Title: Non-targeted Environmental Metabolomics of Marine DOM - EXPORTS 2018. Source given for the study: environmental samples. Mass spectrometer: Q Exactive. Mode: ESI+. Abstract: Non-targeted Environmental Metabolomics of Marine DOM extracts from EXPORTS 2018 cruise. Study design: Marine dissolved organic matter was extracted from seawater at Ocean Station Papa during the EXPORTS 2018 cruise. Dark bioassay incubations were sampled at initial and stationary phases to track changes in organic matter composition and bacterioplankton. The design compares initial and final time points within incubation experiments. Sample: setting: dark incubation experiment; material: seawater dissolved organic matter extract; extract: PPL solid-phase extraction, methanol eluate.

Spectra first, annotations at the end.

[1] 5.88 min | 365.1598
107.085 ... 15 C8H11+ | 119.086 ... 19 C9H11+ | 145.101 ... 17 C11H13+ | 157.101 ... 18 C12H13+ | 159.117 ... 15 C12H15+ | 171.117 ... 20 C13H15+ loss of C6H10O7 | 173.096 ... 16 C12H13O+ loss of C7H12O6 | 185.133 ... 17 C14H17+ loss of C5H8O7 | 199.112 ... 16 C14H15O+ loss of C5H10O6 | 213.128 ... 17 C15H17O+ loss of C4H8O6 | 227.106 ... 15 C15H15O2+ loss of C4H10O5 | 231.138 ... 16 C15H19O2+ loss of C4H6O5 | 241.123 ... 21 C16H17O2+ loss of C3H8O5 | 245.117 ... 14 C15H17O3+ loss of C4H8O4 | 255.138 ... 25 C17H19O2+ loss of C2H6O5 | 259.133 ... 21 C16H19O3+ loss of C3H6O4 | 269.117 ... 18 C17H17O3+ loss of C2H8O4 | 273.149 ... 23 C17H21O3+ loss of C2H4O4 | 283.133 ... 23 C18H19O3+ loss of CH6O4 | 287.128 ... 18 C17H19O4+ loss of C2H6O3 | 301.143 ... 41 C18H21O4+ loss of CH2O2 + H2O | 301.180 ... 17 | 319.154 ... 29 C18H23O5+ loss of CH2O2 | 329.138 ... 25 C19H21O5+ loss of 2 H2O | 329.176 ... 22 | 347.150 ... 49 C19H23O6+ loss of H2O | 347.187 ... 22 | 365.158 ... 100 C19H25O7+ precursor
[2] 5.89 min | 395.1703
83.049 ... 28 C5H7O+ | 95.049 ... 24 C6H7O+ | 97.065 ... 40 C6H9O+ | 109.065 ... 25 C7H9O+ | 123.081 ... 22 C8H11O+ | 125.060 ... 33 C7H9O2+ | 135.081 ... 21 C9H11O+ | 139.075 ... 41 C8H11O2+ | 159.117 ... 22 C12H15+ | 163.112 ... 32 C11H15O+ | 171.117 ... 22 C13H15+ | 173.097 ... 21 C12H13O+ | 225.130 ... 23 | 229.122 ... 22 C15H17O2+ loss of C5H10O6 | 243.138 ... 27 C16H19O2+ loss of C4H8O6 | 271.133 ... 38 C17H19O3+ loss of C3H8O5 | 285.149 ... 46 C18H21O3+ loss of C2H6O5 | 289.144 ... 22 C17H21O4+ loss of C3H6O4 | 299.128 ... 25 C18H19O4+ loss of C2H8O4 | 313.143 ... 44 C19H21O4+ loss of CH6O4 | 317.139 ... 32 C18H21O5+ loss of C2H6O3 | 331.154 ... 57 C19H23O5+ loss of CH2O2 + H2O | 341.138 ... 21 C20H21O5+ loss of 3 H2O | 349.166 ... 22 | 359.149 ... 42 C20H23O6+ loss of 2 H2O | 359.187 ... 21 | 377.159 ... 57 C20H25O7+ loss of H2O | 395.169 ... 100 C20H27O8+ precursor
[3] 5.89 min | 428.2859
89.060 ... 7 C4H9O2+ | 101.060 ... 3 | 103.075 ... 17 C5H11O2+ | 117.055 ... 100 C5H9O3+ | 131.070 ... 40 C6H11O3+ | 147.102 ... 7 C7H15O3+ | 161.117 ... 4 | 175.097 ... 5 C8H15O4+ | 205.143 ... 2 | 393.151 ... 2 | 411.257 ... 3
[4] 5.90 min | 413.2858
97.065 ... 4 C6H9O+ | 101.060 ... 20 C5H9O2+ | 102.055 ... 50 C4H8NO2+ | 103.075 ... 100 C5H11O2+ | 109.065 ... 5 C7H9O+ | 115.075 ... 13 C6H11O2+ | 117.055 ... 10 C5H9O3+ | 117.091 ... 43 C6H13O2+ | 131.070 ... 4 C6H11O3+ | 161.096 ... 3 | 161.117 ... 45 C8H17O3+ | 175.133 ... 12 C9H19O3+ | 215.107 ... 3 | 219.159 ... 22 C11H23O4+ loss of C7H18N2O4 | 237.170 ... 9 C11H25O5+ loss of C7H16N2O3 | 277.202 ... 4 C14H29O5+ loss of C4H12N2O3 | 295.211 ... 5 C14H31O6+ loss of C4H10N2O2 | 331.154 ... 4 | 332.158 ... 4 | 349.164 ... 4 | 350.168 ... 4 | 353.254 ... 84 C17H37O7+ loss of CH4N2O | 359.149 ... 4 | 377.159 ... 4 | 378.161 ... 7 | 395.171 ... 4 | 396.173 ... 4 | 396.257 ... 4
[5] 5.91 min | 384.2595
89.060 ... 3 | 101.060 ... 3 | 103.039 ... 5 C4H7O3+ | 103.075 ... 4 C5H11O2+ | 117.055 ... 100 C5H9O3+ | 117.091 ... 15 C6H13O2+ | 131.070 ... 29 C6H11O3+ | 175.097 ... 7 C8H15O4+ | 175.133 ... 5 C9H19O3+ | 285.148 ... 3 | 303.122 ... 2 | 303.159 ... 4 | 321.133 ... 3 | 321.170 ... 2 | 331.154 ... 5 | 349.128 ... 5 | 349.165 ... 6 | 367.138 ... 3 | 367.176 ... 4 | 367.233 ... 5 C17H35O8+ loss of NH3
[6] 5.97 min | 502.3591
75.044 ... 48 C3H7O2+ | 87.044 ... 14 C4H7O2+ | 89.060 ... 77 C4H9O2+ | 97.065 ... 17 C6H9O+ | 99.081 ... 21 C6H11O+ | 101.060 ... 25 C5H9O2+ | 103.075 ... 74 C5H11O2+ | 113.060 ... 21 C6H9O2+ | 115.075 ... 50 C6H11O2+ | 117.055 ... 63 C5H9O3+ | 117.091 ... 28 C6H13O2+ | 131.070 ... 60 C6H11O3+ | 133.086 ... 100 C6H13O3+ | 147.102 ... 28 C7H15O3+ | 159.102 ... 7 C8H15O3+ | 161.081 ... 8 C7H13O4+ | 161.117 ... 21 C8H17O3+ | 173.117 ... 47 C9H17O3+ | 175.096 ... 7 C8H15O4+ | 177.113 ... 11 C8H17O4+ | 191.128 ... 41 C9H19O4+ | 205.144 ... 11 C10H21O4+ | 231.160 ... 7 C12H23O4+ | 235.154 ... 8 C11H23O5+ | 249.170 ... 15 C12H25O5+ | 293.196 ... 7 | 307.212 ... 7 | 485.334 ... 20 C23H49O10+ loss of NH3
[7] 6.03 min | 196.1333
105.070 ... 3 | 107.086 ... 2 | 122.097 ... 2 | 133.065 ... 2 | 150.091 ... 11 C9H12NO+ loss of C2H6O | 150.128 ... 3 | 178.123 ... 100 C11H16NO+ loss of H2O | 196.133 ... 86 C11H18NO2+ precursor
[8] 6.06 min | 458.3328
75.044 ... 10 C3H7O2+ | 87.044 ... 6 C4H7O2+ | 87.081 ... 4 | 89.060 ... 100 C4H9O2+ | 97.065 ... 6 C6H9O+ | 99.081 ... 4 C6H11O+ | 101.060 ... 15 C5H9O2+ | 103.075 ... 65 C5H11O2+ | 113.060 ... 4 C6H9O2+ | 115.076 ... 14 C6H11O2+ | 117.091 ... 15 C6H13O2+ | 129.091 ... 38 C7H13O2+ | 131.071 ... 3 | 133.086 ... 70 C6H13O3+ | 147.102 ... 46 C7H15O3+ | 161.117 ... 19 C8H17O3+ | 173.118 ... 6 C9H17O3+ | 175.133 ... 4 C9H19O3+ | 191.128 ... 20 C9H19O4+ | 205.144 ... 14 C10H21O4+ | 219.159 ... 4 C11H23O4+ | 249.170 ... 5 C12H25O5+ | 263.186 ... 3 | 377.156 ... 3 | 398.285 ... 3 | 405.149 ... 3 | 423.161 ... 4 | 441.306 ... 10 C21H45O9+ loss of NH3
[9] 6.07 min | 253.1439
83.049 ... 6 C5H7O+ loss of C9H14O3 | 93.070 ... 9 C7H9+ loss of C7H12O4 | 95.086 ... 10 C7H11+ loss of C7H10O4 | 97.065 ... 30 C6H9O+ loss of C8H12O3 | 105.070 ... 5 C8H9+ loss of C6H12O4 | 107.086 ... 6 C8H11+ loss of C6H10O4 | 109.065 ... 7 C7H9O+ loss of C7H12O3 | 111.081 ... 7 C7H11O+ loss of C7H10O3 | 119.086 ... 7 C9H11+ loss of C5H10O4 | 123.080 ... 17 C8H11O+ loss of C6H10O3 | 133.101 ... 8 C10H13+ loss of C4H8O4 | 137.096 ... 6 C9H13O+ loss of C5H8O3 | 139.075 ... 11 C8H11O2+ loss of C6H10O2 | 147.117 ... 8 C11H15+ loss of C3H6O4 | 151.076 ... 17 C9H11O2+ loss of C5H10O2 | 151.112 ... 16 C10H15O+ loss of C4H6O3 | 161.096 ... 6 C11H13O+ loss of C3H8O3 | 161.133 ... 5 C12H17+ loss of C2H4O4 | 171.117 ... 5 C13H15+ loss of CH6O4 | 175.112 ... 13 C12H15O+ loss of C2H6O3 | 189.128 ... 22 C13H17O+ loss of CH2O2 + H2O | 193.086 ... 6 C11H13O3+ loss of C3H8O | 193.122 ... 32 C12H17O2+ loss of C2H4O2 | 199.112 ... 8 C14H15O+ loss of 3 H2O | 207.138 ... 100 C13H19O2+ loss of CH2O2 | 217.123 ... 52 C14H17O2+ loss of 2 H2O | 235.133 ... 98 C14H19O3+ loss of H2O | 253.143 ... 80 C14H21O4+ precursor
[10] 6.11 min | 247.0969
95.049 ... 4 C6H7O+ loss of C8H8O3 | 107.049 ... 11 C7H7O+ loss of C7H8O3 | 113.023 ... 4 C5H5O3+ loss of C9H10O | 113.060 ... 18 C6H9O2+ loss of C8H6O2 | 121.029 ... 35 C7H5O2+ loss of C7H10O2 | 125.060 ... 6 C7H9O2+ loss of C7H6O2 | 131.086 ... 12 C10H11+ loss of C4H4O4 | 135.081 ... 99 C9H11O+ loss of C5H4O3 | 141.070 ... 5 C11H9+ loss of C3H6O4 | 144.057 ... 5 | 145.065 ... 12 C10H9O+ loss of C4H6O3 | 147.080 ... 5 C10H11O+ loss of C4H4O3 | 153.055 ... 12 C8H9O3+ loss of C6H6O | 159.081 ... 65 C11H11O+ loss of C3H4O3 | 161.096 ... 5 C11H13O+ loss of C3H2O3 | 173.060 ... 9 C11H9O2+ loss of C3H6O2 | 175.112 ... 3 | 187.075 ... 100 C12H11O2+ loss of C2H4O2 | 188.083 ... 47 C12H12O2+• | 189.055 ... 3 | 191.107 ... 11 C12H15O2+ loss of C2O2 | 201.127 ... 3 | 202.123 ... 3 | 215.070 ... 52 C13H11O3+ loss of CH4O | 219.102 ... 20 C13H15O3+ loss of CO | 230.118 ... 3 | 233.081 ... 22 C13H13O4+ loss of CH2 | 247.097 ... 73 C14H15O4+ precursor
[11] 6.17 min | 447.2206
317.158 ... 2 | 317.193 ... 17 C14H30NaO6+ loss of C5H6O4 | 375.199 ... 79 C16H32NaO8+ loss of C3H4O2 | 389.215 ... 6 C17H34NaO8+ loss of C2H2O2 | 447.220 ... 100 C19H36NaO10+ precursor
[12] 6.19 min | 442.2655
101.060 ... 2 | 103.039 ... 5 C4H7O3+ | 103.075 ... 17 C5H11O2+ | 117.055 ... 100 C5H9O3+ | 131.070 ... 58 C6H11O3+ | 147.102 ... 2 | 175.097 ... 6 C8H15O4+ | 233.138 ... 3 | 361.165 ... 2 | 389.156 ... 3 | 407.168 ... 4 | 424.228 ... 2 | 425.181 ... 2
[13] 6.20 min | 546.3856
75.044 ... 13 C3H7O2+ | 85.065 ... 4 | 87.044 ... 12 C4H7O2+ | 87.080 ... 3 | 89.060 ... 100 C4H9O2+ | 97.065 ... 5 C6H9O+ | 99.044 ... 3 | 99.080 ... 9 C6H11O+ | 101.060 ... 23 C5H9O2+ | 103.075 ... 70 C5H11O2+ | 113.060 ... 5 C6H9O2+ | 115.075 ... 14 C6H11O2+ | 117.055 ... 23 C5H9O3+ | 117.091 ... 13 C6H13O2+ | 131.070 ... 14 C6H11O3+ | 133.086 ... 55 C6H13O3+ | 145.086 ... 4 C7H13O3+ | 147.102 ... 52 C7H15O3+ | 159.102 ... 3 | 161.118 ... 15 C8H17O3+ | 173.117 ... 9 C9H17O3+ | 175.133 ... 4 | 177.113 ... 6 C8H17O4+ | 191.128 ... 19 C9H19O4+ | 205.144 ... 10 C10H21O4+ | 219.159 ... 3 | 249.171 ... 6 C12H25O5+ | 529.358 ... 7 C25H53O11+ loss of NH3
[14] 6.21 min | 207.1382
83.049 ... 11 C5H7O+ loss of C8H12O | 91.054 ... 7 C7H7+ loss of C6H12O2 | 93.070 ... 7 C7H9+ loss of C6H10O2 | 95.086 ... 15 C7H11+ loss of C6H8O2 | 105.070 ... 18 C8H9+ loss of C5H10O2 | 107.086 ... 14 C8H11+ loss of C5H8O2 | 109.065 ... 9 C7H9O+ loss of C6H10O | 117.070 ... 6 C9H9+ loss of C4H10O2 | 119.086 ... 26 C9H11+ loss of C4H8O2 | 121.101 ... 15 C9H13+ loss of C4H6O2 | 123.080 ... 100 C8H11O+ loss of C5H8O | 133.065 ... 7 C9H9O+ loss of C4H10O | 133.101 ... 23 C10H13+ loss of C3H6O2 | 143.086 ... 8 C11H11+ loss of C2H8O2 | 145.101 ... 10 C11H13+ loss of C2H6O2 | 147.080 ... 18 C10H11O+ loss of C3H8O | 147.117 ... 20 C11H15+ loss of C2H4O2 | 149.096 ... 18 C10H13O+ loss of C3H6O | 161.096 ... 51 C11H13O+ loss of C2H6O | 161.133 ... 18 C12H17+ loss of CH2O2 | 165.091 ... 7 C10H13O2+ loss of C3H6 | 165.128 ... 12 C11H17O+ loss of C2H2O | 166.086 ... 12 | 171.117 ... 12 C13H15+ loss of 2 H2O | 179.107 ... 5 C11H15O2+ loss of C2H4 | 189.091 ... 20 | 189.127 ... 35 C13H17O+ loss of H2O | 207.138 ... 81 C13H19O2+ precursor
[15] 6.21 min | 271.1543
81.070 ... 3 | 89.060 ... 41 C4H9O2+ loss of C10H14O3 | 91.054 ... 7 C7H7+ loss of C7H16O5 | 93.070 ... 23 C7H9+ loss of C7H14O5 | 95.049 ... 8 C6H7O+ loss of C8H16O4 | 95.086 ... 3 | 105.070 ... 3 | 107.086 ... 5 C8H11+ loss of C6H12O5 | 109.065 ... 3 | 119.086 ... 5 C9H11+ loss of C5H12O5 | 121.065 ... 100 C8H9O+ loss of C6H14O4 | 121.101 ... 4 | 123.081 ... 4 C8H11O+ loss of C6H12O4 | 133.086 ... 13 C6H13O3+ loss of C8H10O2 | 133.101 ... 4 | 139.076 ... 4 C8H11O2+ loss of C6H12O3 | 147.081 ... 7 C10H11O+ loss of C4H12O4 | 147.117 ... 3 | 151.076 ... 4 | 165.091 ... 30 C10H13O2+ loss of C4H10O3 | 175.112 ... 5 C12H15O+ loss of C2H8O4 | 179.070 ... 3 | 179.107 ... 4 | 193.085 ... 4 C11H13O3+ loss of C3H10O2 | 193.123 ... 3 | 207.138 ... 3 | 209.117 ... 3 | 235.132 ... 3
[16] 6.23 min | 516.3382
75.044 ... 4 | 87.044 ... 5 C4H7O2+ | 89.060 ... 17 C4H9O2+ | 99.080 ... 2 | 101.060 ... 13 C5H9O2+ | 103.039 ... 55 C4H7O3+ | 103.075 ... 19 C5H11O2+ | 115.075 ... 6 C6H11O2+ | 117.055 ... 100 C5H9O3+ | 117.091 ... 4 | 131.070 ... 30 C6H11O3+ | 133.086 ... 14 C6H13O3+ | 145.086 ... 2 | 147.065 ... 6 C6H11O4+ | 147.102 ... 8 C7H15O3+ | 161.081 ... 11 C7H13O4+ | 161.117 ... 4 C8H17O3+ | 173.117 ... 3 | 175.097 ... 6 C8H15O4+ | 177.113 ... 2 | 191.128 ... 5 C9H19O4+ | 205.145 ... 3 | 219.123 ... 2 | 447.345 ... 2 | 480.197 ... 3 | 498.204 ... 3
[17] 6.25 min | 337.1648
107.086 ... 18 C8H11+ | 119.086 ... 16 C9H11+ | 131.070 ... 30 C6H11O3+ | 145.101 ... 18 C11H13+ loss of C7H12O6 | 157.101 ... 17 C12H13+ loss of C6H12O6 | 159.117 ... 18 C12H15+ loss of C6H10O6 | 161.096 ... 17 C11H13O+ loss of C7H12O5 | 171.117 ... 17 C13H15+ loss of C5H10O6 | 173.096 ... 17 C12H13O+ loss of C6H12O5 | 177.091 ... 16 C11H13O2+ loss of C7H12O4 | 185.132 ... 16 C14H17+ loss of C4H8O6 | 187.112 ... 16 C13H15O+ loss of C5H10O5 | 203.106 ... 18 C13H15O2+ loss of C5H10O4 | 213.128 ... 20 C15H17O+ loss of C3H8O5 | 227.143 ... 16 C16H19O+ loss of C2H6O5 | 231.102 ... 16 C14H15O3+ loss of C4H10O3 | 231.138 ... 29 C15H19O2+ loss of C3H6O4 | 245.117 ... 18 C15H17O3+ loss of C3H8O3 | 245.153 ... 25 C16H21O2+ loss of C2H4O4 | 255.138 ... 25 C17H19O2+ loss of CH6O4 | 259.133 ... 19 C16H19O3+ loss of C2H6O3 | 273.149 ... 46 C17H21O3+ loss of CH2O2 + H2O | 277.143 ... 17 C16H21O4+ loss of C2H4O2 | 291.159 ... 34 C17H23O4+ loss of CH2O2 | 301.144 ... 41 C18H21O4+ loss of 2 H2O | 301.180 ... 18 | 319.154 ... 67 C18H23O5+ loss of H2O | 337.164 ... 100 C18H25O6+ precursor
[18] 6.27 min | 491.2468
361.220 ... 23 C16H34NaO7+ loss of C5H6O4 | 419.226 ... 72 C18H36NaO9+ loss of C3H4O2 | 433.241 ... 6 C19H38NaO9+ loss of C2H2O2 | 491.247 ... 100 C21H40NaO11+ precursor
[19] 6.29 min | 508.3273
81.070 ... 2 | 82.065 ... 2 | 91.054 ... 2 | 93.070 ... 3 C7H9+ | 95.086 ... 1 | 105.070 ... 1 | 107.086 ... 1 | 109.065 ... 2 | 110.097 ... 60 C7H12N+ | 150.128 ... 2 | 416.317 ... 4 C26H42NO3+ loss of C2H4O4 | 434.327 ... 11 C26H44NO4+ loss of C2H2O3 | 454.295 ... 2 | 462.323 ... 2 | 472.306 ... 16 C28H42NO5+ loss of 2 H2O | 490.317 ... 57 C28H44NO6+ loss of H2O | 508.327 ... 100 C28H46NO7+ precursor
[20] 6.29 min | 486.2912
89.060 ... 4 C4H9O2+ | 101.060 ... 2 | 103.039 ... 5 C4H7O3+ | 103.075 ... 13 C5H11O2+ | 117.055 ... 100 C5H9O3+ | 117.091 ... 2 | 131.070 ... 31 C6H11O3+ | 147.102 ... 5 C7H15O3+ | 161.117 ... 2 | 175.097 ... 5 C8H15O4+
[21] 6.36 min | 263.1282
100.102 ... 8 | 105.070 ... 13 C8H9+ loss of C7H10O4 | 107.086 ... 8 C8H11+ loss of C7H8O4 | 119.086 ... 12 C9H11+ loss of C6H8O4 | 121.065 ... 9 C8H9O+ loss of C7H10O3 | 129.101 ... 8 | 133.101 ... 10 C10H13+ loss of C5H6O4 | 135.081 ... 11 C9H11O+ loss of C6H8O3 | 145.101 ... 10 C11H13+ loss of C4H6O4 | 151.076 ... 16 | 157.101 ... 13 C12H13+ loss of C3H6O4 | 159.118 ... 10 | 161.096 ... 12 C11H13O+ loss of C4H6O3 | 161.133 ... 9 C12H17+ loss of C3H2O4 | 171.117 ... 15 C13H15+ loss of C2H4O4 | 173.133 ... 9 C13H17+ loss of C2H2O4 | 175.112 ... 17 C12H15O+ loss of C3H4O3 | 185.096 ... 8 C13H13O+ loss of C2H6O3 | 189.091 ... 9 C12H13O2+ loss of C3H6O2 | 189.128 ... 15 C13H17O+ loss of C2H2O3 | 199.112 ... 13 C14H15O+ loss of CH2O2 + H2O | 203.070 ... 12 | 203.106 ... 20 C13H15O2+ loss of C2H4O2 | 203.143 ... 9 | 217.123 ... 39 C14H17O2+ loss of CH2O2 | 245.117 ... 20 C15H17O3+ loss of H2O | 245.154 ... 14 | 263.127 ... 100 C15H19O4+ precursor
[22] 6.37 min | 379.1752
109.065 ... 7 C7H9O+ | 119.086 ... 7 C9H11+ | 135.080 ... 6 C9H11O+ | 145.102 ... 7 C11H13+ | 157.101 ... 8 C12H13+ | 161.096 ... 6 C11H13O+ | 171.117 ... 8 C13H15+ | 173.096 ... 6 C12H13O+ | 175.112 ... 6 C12H15O+ | 185.132 ... 6 C14H17+ loss of C6H10O7 | 227.144 ... 6 C16H19O+ loss of C4H8O6 | 241.122 ... 9 C16H17O2+ loss of C4H10O5 | 255.138 ... 8 C17H19O2+ loss of C3H8O5 | 259.132 ... 7 | 269.154 ... 10 C18H21O2+ loss of C2H6O5 | 273.149 ... 9 C17H21O3+ loss of C3H6O4 | 283.134 ... 6 | 287.127 ... 6 C17H19O4+ loss of C3H8O3 | 287.159 ... 6 | 297.148 ... 12 C19H21O3+ loss of CH6O4 | 301.144 ... 10 C18H21O4+ loss of C2H6O3 | 315.159 ... 18 C19H23O4+ loss of CH2O2 + H2O | 319.154 ... 9 C18H23O5+ loss of C2H4O2 | 333.169 ... 11 C19H25O5+ loss of CH2O2 | 343.154 ... 16 C20H23O5+ loss of 2 H2O | 361.164 ... 22 C20H25O6+ loss of H2O | 362.164 ... 7 | 379.174 ... 100 C20H27O7+ precursor

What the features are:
1 (365.1598): Ion C19H25O7+, likely [M+H]+ of C19H24O7; structure open. Confidence 0.89.
2 (395.1703): Ion C20H27O8+, likely [M+H]+ of C20H26O8; structure open. Confidence 0.86.
3 (428.2859): Ion C19H42NO9+, likely [M+NH4]+ of C19H38O9; structure open. Likely class: Carboxylic acids and derivatives.
4 (413.2858): Level 4: C18H41N2O8+.
5 (384.2595): Ion C17H38NO8+, likely [M+NH4]+ of C17H34O8; structure open. Likely class: Carboxylic acids and derivatives.
6 (502.3591): Ion C23H52NO10+, likely [M+NH4]+ of C23H48O10; structure open. Likely class: Organooxygen compounds.
7 (196.1333): The ion is C11H18NO2+.
8 (458.3328): Ion C21H48NO9+, likely [M+NH4]+ of C21H44O9; structure open. Likely class: Organooxygen compounds. Confidence 0.91.
9 (253.1439): Ion C14H21O4+, likely [M+H]+ of C14H20O4; structure open.
10 (247.0969): The ion is C14H15O4+. Confidence 1.00.
11 (447.2206): Ion C19H36NaO10+, likely [M+Na]+ of C19H36O10; structure open. Confidence 0.95.
Structure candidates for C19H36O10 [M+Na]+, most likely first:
C=COCCOCCOCCOCCOCCOCCOCCOCCC(=O)O: 0.28
not listed: 0.72
12 (442.2655): Ion C19H40NO10+, likely [M+NH4]+ of C19H36O10; structure open. Likely class: Carboxylic acids and derivatives. Confidence 0.93.
13 (546.3856): Ion C25H56NO11+, likely [M+NH4]+ of C25H52O11; structure open. Likely class: Organooxygen compounds.
14 (207.1382): The ion is C13H19O2+. Confidence 1.00.
Structure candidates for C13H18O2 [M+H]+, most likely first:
4-Oxo-b-ionone, CC(=O)C=CC1=C(C)C(=O)CCC1(C)C: 0.05
3,5,5-trimethyl-4-[(E)-3-oxobut-1-enyl]cyclohex-2-en-1-one, CC(=O)C=CC1C(C)=CC(=O)CC1(C)C: 0.05
CC1=CCC2(O1)C(C)=CC(=O)CC2(C)C: 0.05
not listed: 0.85
15 (271.1543): The ion is C14H23O5+. Likely class: Phenol ethers. Confidence 1.00.
16 (516.3382): Ion C23H50NO11+, likely [M+NH4]+ of C23H46O11; structure open.
17 (337.1648): The ion is C18H25O6+.
18 (491.2468): Ion C21H40NaO11+, likely [M+Na]+ of C21H40O11; structure open. Likely class: Carboxylic acids and derivatives. This ion alone may not settle the call.
19 (508.3273): The ion is C28H46NO7+.
20 (486.2912): Ion C21H44NO11+, likely [M+NH4]+ of C21H40O11; structure open. Likely class: Carboxylic acids and derivatives. Confidence 0.94.
Structure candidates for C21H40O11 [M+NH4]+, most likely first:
CCOC(=O)CCOCCOCCOCCOCCOCCOCCOCCC(=O)OC: 0.05
COC(=O)COCCOCCOCCOCCOCCOCCOCC(=O)OC(C)(C)C: 0.05
not listed: 0.90
21 (263.1282): C15H18O4, [M+H]+: CC1C(=O)OC2C3=C(CO)C(=O)C=CC3(C)CCC12 or an isomer (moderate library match). The isomer 9-(hydroxymethyl)-3,6-dimethyl-3,3a,4,5,9a,9b-hexahydroazuleno[4,5-b]furan-2,7-dione (CC1=C2C(=O)C=C(CO)C2C2OC(=O)C(C)C2CC1) fits about as well.
22 (379.1752): Ion C20H27O7+, likely [M+H]+ of C20H26O7; structure open.
